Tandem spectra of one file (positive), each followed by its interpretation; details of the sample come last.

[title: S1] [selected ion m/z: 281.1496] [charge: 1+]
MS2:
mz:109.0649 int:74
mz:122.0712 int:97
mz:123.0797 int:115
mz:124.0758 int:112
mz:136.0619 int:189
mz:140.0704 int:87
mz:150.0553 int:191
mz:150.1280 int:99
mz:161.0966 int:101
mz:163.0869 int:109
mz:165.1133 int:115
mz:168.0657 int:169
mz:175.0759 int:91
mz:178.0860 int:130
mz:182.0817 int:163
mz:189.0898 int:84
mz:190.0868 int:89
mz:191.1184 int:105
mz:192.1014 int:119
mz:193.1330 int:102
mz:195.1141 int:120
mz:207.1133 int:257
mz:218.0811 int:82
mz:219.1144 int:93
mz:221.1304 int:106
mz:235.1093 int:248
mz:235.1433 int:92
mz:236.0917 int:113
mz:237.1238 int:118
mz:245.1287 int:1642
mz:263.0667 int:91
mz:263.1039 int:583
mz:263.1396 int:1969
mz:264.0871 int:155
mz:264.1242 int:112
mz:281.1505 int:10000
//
Ion formula C14H21N2O4+; adduct and structure open. (p = 0.99). RT 2.3 min.
Structure candidates for C14H20N2O4 [M+H]+, most likely first: NCCCC(NC(Cc1ccccc1)C(=O)O)C(=O)O (0.15) | 2,5-bis(propylamino)terephthalic acid, CCCNc1cc(C(=O)O)c(NCCC)cc1C(=O)O (0.09) | not listed (0.76)
Peak assignments: m/z 123.0797 C8H11O+ | m/z 124.0758 C7H10NO+ | m/z 140.0704 C7H10NO2+ | m/z 150.0553 C8H8NO2+ | m/z 150.1280 C10H16N+ | m/z 161.0966 C11H13O+ | m/z 163.0869 C9H11N2O+ | m/z 168.0657 C8H10NO3+ | m/z 175.0759 C11H11O2+ | m/z 178.0860 C10H12NO2+ | m/z 182.0817 C9H12NO3+ (C5H9NO lost) | m/z 190.0868 C11H12NO2+ (C3H9NO2 lost) | m/z 191.1184 C11H15N2O+ (C3H6O3 lost) | m/z 192.1014 C11H14NO2+ (C3H7NO2 lost) | m/z 193.1330 C11H17N2O+ (C3H4O3 lost) | m/z 207.1133 C11H15N2O2+ (C3H6O2 lost) | m/z 218.0811 C12H12NO3+ (C2H9NO lost) | m/z 235.1433 C13H19N2O2+ (CH2O2 lost) | m/z 236.0917 C12H14NO4+ (C2H7N lost) | m/z 237.1238 C12H17N2O3+ (C2H4O lost) | m/z 245.1287 C14H17N2O2+ (2 H2O lost) | m/z 263.1396 C14H19N2O3+ (H2O lost) | m/z 281.1505 precursor

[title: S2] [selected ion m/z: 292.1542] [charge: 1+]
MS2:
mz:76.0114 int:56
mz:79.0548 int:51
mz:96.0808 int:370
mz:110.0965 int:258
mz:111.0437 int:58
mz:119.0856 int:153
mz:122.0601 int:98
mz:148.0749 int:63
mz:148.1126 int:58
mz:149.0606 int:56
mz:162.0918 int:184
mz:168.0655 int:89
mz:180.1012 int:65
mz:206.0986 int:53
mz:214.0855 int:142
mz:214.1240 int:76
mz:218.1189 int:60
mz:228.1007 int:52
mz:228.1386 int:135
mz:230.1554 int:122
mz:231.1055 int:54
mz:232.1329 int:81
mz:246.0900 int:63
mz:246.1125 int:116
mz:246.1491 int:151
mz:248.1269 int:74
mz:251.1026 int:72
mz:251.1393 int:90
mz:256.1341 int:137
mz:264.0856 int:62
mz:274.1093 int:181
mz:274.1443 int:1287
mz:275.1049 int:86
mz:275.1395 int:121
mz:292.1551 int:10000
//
Ion C16H22NO4+, likely [M+H]+ of C16H21NO4; structure open. (p = 0.90). RT 2.2 min.
Peak assignments: m/z 96.0808 C6H10N+ | m/z 110.0965 C7H12N+ | m/z 111.0437 C6H7O2+ | m/z 119.0856 C9H11+ | m/z 122.0601 C7H8NO+ | m/z 148.0749 C9H10NO+ | m/z 148.1126 C10H14N+ | m/z 149.0606 C9H9O2+ | m/z 162.0918 C10H12NO+ | m/z 168.0655 C8H10NO3+ | m/z 180.1012 C10H14NO2+ | m/z 214.0855 C13H12NO2+ (C3H10O2 lost) | m/z 228.1386 C15H18NO+ (CH2O2 + H2O lost) | m/z 232.1329 C14H18NO2+ (C2H4O2 lost) | m/z 246.1125 C14H16NO3+ (C2H6O lost) | m/z 246.1491 C15H20NO2+ (CH2O2 lost) | m/z 256.1341 C16H18NO2+ (2 H2O lost) | m/z 274.1443 C16H20NO3+ (H2O lost) | m/z 292.1551 precursor

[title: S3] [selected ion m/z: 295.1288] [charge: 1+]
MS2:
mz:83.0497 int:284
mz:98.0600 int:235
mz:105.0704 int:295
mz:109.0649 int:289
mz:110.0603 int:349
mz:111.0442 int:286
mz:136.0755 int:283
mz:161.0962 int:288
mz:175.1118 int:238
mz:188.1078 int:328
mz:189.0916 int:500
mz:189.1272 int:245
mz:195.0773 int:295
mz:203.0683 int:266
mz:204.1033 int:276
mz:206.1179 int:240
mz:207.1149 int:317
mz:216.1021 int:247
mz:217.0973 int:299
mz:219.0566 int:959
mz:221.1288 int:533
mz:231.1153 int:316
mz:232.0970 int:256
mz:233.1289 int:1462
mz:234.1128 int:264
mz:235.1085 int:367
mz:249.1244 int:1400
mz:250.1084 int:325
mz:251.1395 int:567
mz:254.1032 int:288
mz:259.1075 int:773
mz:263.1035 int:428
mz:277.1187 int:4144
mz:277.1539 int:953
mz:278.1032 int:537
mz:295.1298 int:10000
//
Ion formula C14H19N2O5+; adduct and structure open. (p = 1.00). RT 2.3 min.
Peak assignments: m/z 83.0497 C5H7O+ | m/z 98.0600 C5H8NO+ | m/z 105.0704 C8H9+ | m/z 109.0649 C7H9O+ | m/z 110.0603 C6H8NO+ | m/z 111.0442 C6H7O2+ | m/z 136.0755 C8H10NO+ | m/z 161.0962 C11H13O+ | m/z 175.1118 C12H15O+ | m/z 188.1078 C12H14NO+ | m/z 189.0916 C12H13O2+ | m/z 189.1272 C13H17O+ | m/z 195.0773 C9H11N2O3+ | m/z 206.1179 C12H16NO2+ (C2H3NO3 lost) | m/z 216.1021 C13H14NO2+ (CH5NO3 lost) | m/z 217.0973 C12H13N2O2+ (C2H6O3 lost) | m/z 221.1288 C12H17N2O2+ (C2H2O3 lost) | m/z 232.0970 C13H14NO3+ (CH5NO2 lost) | m/z 233.1289 C13H17N2O2+ (CH2O3 lost) | m/z 234.1128 C13H16NO3+ (CH3NO2 lost) | m/z 235.1085 C12H15N2O3+ (C2H4O2 lost) | m/z 249.1244 C13H17N2O3+ (CH2O2 lost) | m/z 250.1084 C13H16NO4+ (CH3NO lost) | m/z 251.1395 C13H19N2O3+ (CO2 lost) | m/z 254.1032 C12H16NO5+ (C2H3N lost) | m/z 259.1075 C14H15N2O3+ (2 H2O lost) | m/z 263.1035 C13H15N2O4+ (CH4O lost) | m/z 277.1187 C14H17N2O4+ (H2O lost) | m/z 278.1032 C14H16NO5+ (NH3 lost) | m/z 295.1298 precursor

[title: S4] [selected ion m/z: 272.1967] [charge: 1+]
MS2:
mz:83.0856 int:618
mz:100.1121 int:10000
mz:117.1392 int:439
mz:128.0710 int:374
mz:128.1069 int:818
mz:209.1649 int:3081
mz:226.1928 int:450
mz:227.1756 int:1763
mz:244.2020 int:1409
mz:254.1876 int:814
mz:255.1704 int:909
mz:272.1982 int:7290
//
Ion C13H26N3O3+, likely [M+H]+ of C13H25N3O3; structure open. (p = 0.79). RT 2.2 min.
Peak assignments: m/z 83.0856 C6H11+ | m/z 100.1121 C6H14N+ | m/z 117.1392 C6H17N2+ | m/z 128.1069 C7H14NO+ | m/z 209.1649 C12H21N2O+ (CH5NO2 lost) | m/z 227.1756 C12H23N2O2+ (CH3NO lost) | m/z 244.2020 C12H26N3O2+ (CO lost) | m/z 255.1704 C13H23N2O3+ (NH3 lost) | m/z 272.1982 precursor

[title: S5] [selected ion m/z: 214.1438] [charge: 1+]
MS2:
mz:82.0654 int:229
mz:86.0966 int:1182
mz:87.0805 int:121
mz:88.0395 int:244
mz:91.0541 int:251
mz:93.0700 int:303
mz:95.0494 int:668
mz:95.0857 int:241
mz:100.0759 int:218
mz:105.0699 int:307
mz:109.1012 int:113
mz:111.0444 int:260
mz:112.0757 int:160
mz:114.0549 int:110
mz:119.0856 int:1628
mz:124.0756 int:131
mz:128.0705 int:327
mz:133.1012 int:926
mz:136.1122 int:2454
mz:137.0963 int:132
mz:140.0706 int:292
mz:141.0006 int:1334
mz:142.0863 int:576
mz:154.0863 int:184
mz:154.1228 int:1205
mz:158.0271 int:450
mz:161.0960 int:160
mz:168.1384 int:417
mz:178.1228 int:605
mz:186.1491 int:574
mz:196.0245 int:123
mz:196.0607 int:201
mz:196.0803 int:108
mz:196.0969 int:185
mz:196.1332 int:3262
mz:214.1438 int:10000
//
Ion formula C11H20NO3+; adduct and structure open. (p = 1.00). RT 2.4 min.
Peak assignments: m/z 82.0654 C5H8N+ | m/z 86.0966 C5H12N+ | m/z 88.0395 C3H6NO2+ | m/z 91.0541 C7H7+ | m/z 93.0700 C7H9+ | m/z 95.0494 C6H7O+ | m/z 95.0857 C7H11+ | m/z 100.0759 C5H10NO+ | m/z 105.0699 C8H9+ | m/z 111.0444 C6H7O2+ | m/z 112.0757 C6H10NO+ | m/z 119.0856 C9H11+ (C2H9NO3 lost) | m/z 124.0756 C7H10NO+ (C4H10O2 lost) | m/z 128.0705 C6H10NO2+ (C5H10O lost) | m/z 133.1012 C10H13+ (CH7NO3 lost) | m/z 136.1122 C9H14N+ (C2H6O3 lost) | m/z 137.0963 C9H13O+ (C2H7NO2 lost) | m/z 140.0706 C7H10NO2+ (C4H10O lost) | m/z 142.0863 C7H12NO2+ (C4H8O lost) | m/z 154.0863 C8H12NO2+ (C3H8O lost) | m/z 154.1228 C9H16NO+ (C2H4O2 lost) | m/z 161.0960 C11H13O+ (2 H2O + NH3 lost) | m/z 168.1384 C10H18NO+ (CH2O2 lost) | m/z 178.1228 C11H16NO+ (2 H2O lost) | m/z 186.1491 C10H20NO2+ (CO lost) | m/z 196.1332 C11H18NO2+ (H2O lost) | m/z 214.1438 precursor

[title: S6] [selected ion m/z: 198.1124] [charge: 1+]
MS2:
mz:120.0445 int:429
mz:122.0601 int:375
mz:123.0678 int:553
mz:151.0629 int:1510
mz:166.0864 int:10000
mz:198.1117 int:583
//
Ion C10H16NO3+, likely [M+H]+ of C10H15NO3; structure open. (p = 0.98). RT 2.1 min.
Peak assignments: m/z 120.0445 C7H6NO+ (C3H10O2 lost) | m/z 151.0629 C8H9NO2+• | m/z 166.0864 C9H12NO2+ (CH4O lost) | m/z 198.1117 precursor

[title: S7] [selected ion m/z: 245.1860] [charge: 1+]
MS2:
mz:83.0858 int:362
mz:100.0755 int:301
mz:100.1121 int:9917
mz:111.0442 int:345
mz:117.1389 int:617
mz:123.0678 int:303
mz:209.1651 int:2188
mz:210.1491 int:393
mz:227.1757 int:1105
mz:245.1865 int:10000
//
Ion C12H25N2O3+, likely [M+H]+ of C12H24N2O3; structure open. (p = 0.98). RT 2.2 min.
Structure candidates for C12H24N2O3 [M+H]+, most likely first: 6-(6-aminohexylamino)-6-oxohexanoic acid, NCCCCCCNC(=O)CCCCC(=O)O (in silico) (0.22) | not listed (0.78)
Peak assignments: m/z 100.1121 C6H14N+ | m/z 117.1389 C6H17N2+ | m/z 209.1651 C12H21N2O+ (2 H2O lost) | m/z 227.1757 C12H23N2O2+ (H2O lost) | m/z 245.1865 precursor

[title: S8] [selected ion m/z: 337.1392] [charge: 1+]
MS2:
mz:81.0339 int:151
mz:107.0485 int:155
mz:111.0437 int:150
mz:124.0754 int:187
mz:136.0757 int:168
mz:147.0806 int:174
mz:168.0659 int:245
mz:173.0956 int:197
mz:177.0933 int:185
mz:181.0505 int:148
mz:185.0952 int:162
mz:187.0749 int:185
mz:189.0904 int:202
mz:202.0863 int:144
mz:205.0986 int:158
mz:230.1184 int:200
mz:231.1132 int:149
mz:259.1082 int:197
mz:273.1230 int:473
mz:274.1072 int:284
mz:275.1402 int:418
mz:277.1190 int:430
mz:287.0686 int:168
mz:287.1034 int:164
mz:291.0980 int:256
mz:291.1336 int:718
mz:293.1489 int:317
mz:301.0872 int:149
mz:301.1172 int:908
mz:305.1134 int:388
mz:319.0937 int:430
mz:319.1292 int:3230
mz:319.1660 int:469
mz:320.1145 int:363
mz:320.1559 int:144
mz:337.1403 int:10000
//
Ion C16H21N2O6+, likely [M+H]+ of C16H20N2O6; structure open. (p = 0.75). RT 2.3 min.
Peak assignments: m/z 81.0339 C5H5O+ | m/z 107.0485 C7H7O+ | m/z 111.0437 C6H7O2+ | m/z 124.0754 C7H10NO+ | m/z 136.0757 C8H10NO+ | m/z 147.0806 C10H11O+ | m/z 168.0659 C8H10NO3+ | m/z 173.0956 C12H13O+ | m/z 181.0505 C9H9O4+ | m/z 187.0749 C12H11O2+ | m/z 189.0904 C12H13O2+ | m/z 202.0863 C12H12NO2+ | m/z 230.1184 C14H16NO2+ | m/z 231.1132 C13H15N2O2+ | m/z 259.1082 C14H15N2O3+ (C2H6O3 lost) | m/z 273.1230 C15H17N2O3+ (CH2O2 + H2O lost) | m/z 274.1072 C15H16NO4+ (CH5NO2 lost) | m/z 277.1190 C14H17N2O4+ (C2H4O2 lost) | m/z 287.1034 C15H15N2O4+ (CH6O2 lost) | m/z 291.0980 C14H15N2O5+ (C2H6O lost) | m/z 291.1336 C15H19N2O4+ (CH2O2 lost) | m/z 293.1489 C15H21N2O4+ (CO2 lost) | m/z 305.1134 C15H17N2O5+ (CH4O lost) | m/z 319.1292 C16H19N2O5+ (H2O lost) | m/z 337.1403 precursor

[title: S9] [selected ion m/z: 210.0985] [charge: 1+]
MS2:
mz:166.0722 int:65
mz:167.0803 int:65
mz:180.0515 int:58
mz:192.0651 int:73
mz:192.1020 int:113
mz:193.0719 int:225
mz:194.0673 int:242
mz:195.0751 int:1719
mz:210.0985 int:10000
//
Ion C8H12N5O2+, likely [M+H]+ of C8H11N5O2; structure open. (p = 0.78). RT 2.2 min.
Structure candidates for C8H11N5O2 [M+H]+, most likely first: 2-amino-6-methoxy-7,9-dimethylpurin-8-one, COc1nc(N)nc2c1n(C)c(=O)n2C (0.09) | 8-hydroxy-6-imino-1,3,9-trimethylpurin-2-one, Cn1c(=N)c2nc(O)n(C)c2n(C)c1=O (0.05) | not listed (0.86)
Peak assignments: m/z 193.0719 C8H9N4O2+ (NH3 lost) | m/z 194.0673 C7H8N5O2+ (CH4 lost) | m/z 195.0751 C7H9N5O2+• | m/z 210.0985 precursor

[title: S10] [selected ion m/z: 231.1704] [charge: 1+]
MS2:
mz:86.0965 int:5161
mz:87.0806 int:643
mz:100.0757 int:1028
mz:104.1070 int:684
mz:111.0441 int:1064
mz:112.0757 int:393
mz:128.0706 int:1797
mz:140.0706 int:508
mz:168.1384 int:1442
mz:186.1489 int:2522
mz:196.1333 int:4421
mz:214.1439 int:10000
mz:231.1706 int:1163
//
Ion C11H23N2O3+, likely [M+H]+ of C11H22N2O3; structure open. Class: Fatty Acyls. (p = 0.73). RT 2.4 min.
Structure candidates for C11H22N2O3 [M+H]+, most likely first: NC(=O)CCCCC(=O)NCCCCCO (in silico) (0.14) | not listed (0.86)
Peak assignments: m/z 86.0965 C5H12N+ | m/z 87.0806 C5H11O+ | m/z 100.0757 C5H10NO+ | m/z 104.1070 C5H14NO+ | m/z 111.0441 C6H7O2+ | m/z 128.0706 C6H10NO2+ | m/z 168.1384 C10H18NO+ (CH5NO2 lost) | m/z 186.1489 C10H20NO2+ (CH3NO lost) | m/z 196.1333 C11H18NO2+ (H2O + NH3 lost) | m/z 214.1439 C11H20NO3+ (NH3 lost) | m/z 231.1706 precursor

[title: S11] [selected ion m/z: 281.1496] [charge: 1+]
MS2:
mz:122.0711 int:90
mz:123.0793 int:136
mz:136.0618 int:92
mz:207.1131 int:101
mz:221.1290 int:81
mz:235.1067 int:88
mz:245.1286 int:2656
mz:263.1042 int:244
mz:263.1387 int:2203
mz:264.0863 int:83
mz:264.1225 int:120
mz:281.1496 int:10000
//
Ion formula C14H21N2O4+; adduct and structure open. (p = 0.99). RT 2.2 min.
Structure candidates for C14H20N2O4 [M+H]+, most likely first: NCCCC(NC(Cc1ccccc1)C(=O)O)C(=O)O (0.16) | 2,5-bis(propylamino)terephthalic acid, CCCNc1cc(C(=O)O)c(NCCC)cc1C(=O)O (0.09) | not listed (0.75)
Peak assignments: m/z 245.1286 C14H17N2O2+ (2 H2O lost) | m/z 263.1387 C14H19N2O3+ (H2O lost) | m/z 264.1225 C14H18NO4+ (NH3 lost) | m/z 281.1496 precursor

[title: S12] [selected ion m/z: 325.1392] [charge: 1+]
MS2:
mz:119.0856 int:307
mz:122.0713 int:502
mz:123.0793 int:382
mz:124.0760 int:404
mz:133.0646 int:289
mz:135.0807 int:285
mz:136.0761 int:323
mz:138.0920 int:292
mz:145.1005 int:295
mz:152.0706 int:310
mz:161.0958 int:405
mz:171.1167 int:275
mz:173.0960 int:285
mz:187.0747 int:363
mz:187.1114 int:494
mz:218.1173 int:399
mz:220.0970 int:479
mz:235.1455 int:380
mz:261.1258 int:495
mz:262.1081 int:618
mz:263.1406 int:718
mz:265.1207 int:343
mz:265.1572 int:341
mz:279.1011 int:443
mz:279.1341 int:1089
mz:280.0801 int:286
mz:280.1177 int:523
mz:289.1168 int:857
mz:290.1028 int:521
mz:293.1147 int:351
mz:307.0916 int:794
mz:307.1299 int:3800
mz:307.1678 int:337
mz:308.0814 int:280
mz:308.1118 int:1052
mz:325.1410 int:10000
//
Ion formula C15H21N2O6+; adduct and structure open. (p = 0.99). RT 2.2 min.
Peak assignments: m/z 119.0856 C9H11+ | m/z 124.0760 C7H10NO+ | m/z 133.0646 C9H9O+ | m/z 135.0807 C9H11O+ | m/z 136.0761 C8H10NO+ | m/z 138.0920 C8H12NO+ | m/z 145.1005 C11H13+ | m/z 152.0706 C8H10NO2+ | m/z 161.0958 C11H13O+ | m/z 171.1167 C13H15+ | m/z 173.0960 C12H13O+ | m/z 187.0747 C12H11O2+ | m/z 187.1114 C13H15O+ | m/z 218.1173 C13H16NO2+ | m/z 220.0970 C12H14NO3+ | m/z 262.1081 C14H16NO4+ (CH5NO2 lost) | m/z 279.1341 C14H19N2O4+ (CH2O2 lost) | m/z 280.1177 C14H18NO5+ (CH3NO lost) | m/z 290.1028 C15H16NO5+ (H2O + NH3 lost) | m/z 307.1299 C15H19N2O5+ (H2O lost) | m/z 325.1410 precursor

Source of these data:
Source given for the study: environmental samples
MS platform: Q Exactive
Study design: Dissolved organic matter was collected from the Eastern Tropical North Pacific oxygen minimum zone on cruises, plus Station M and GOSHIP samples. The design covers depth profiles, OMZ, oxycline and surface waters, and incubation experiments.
Material: dissolved organic matter from seawater (PPL extract)
Extract: solid phase extraction (PPL), methanol
Method: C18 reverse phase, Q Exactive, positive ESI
Title: Lab ETNP 2017 and 2018
Tags: DOM, marine metabolomes
MassIVE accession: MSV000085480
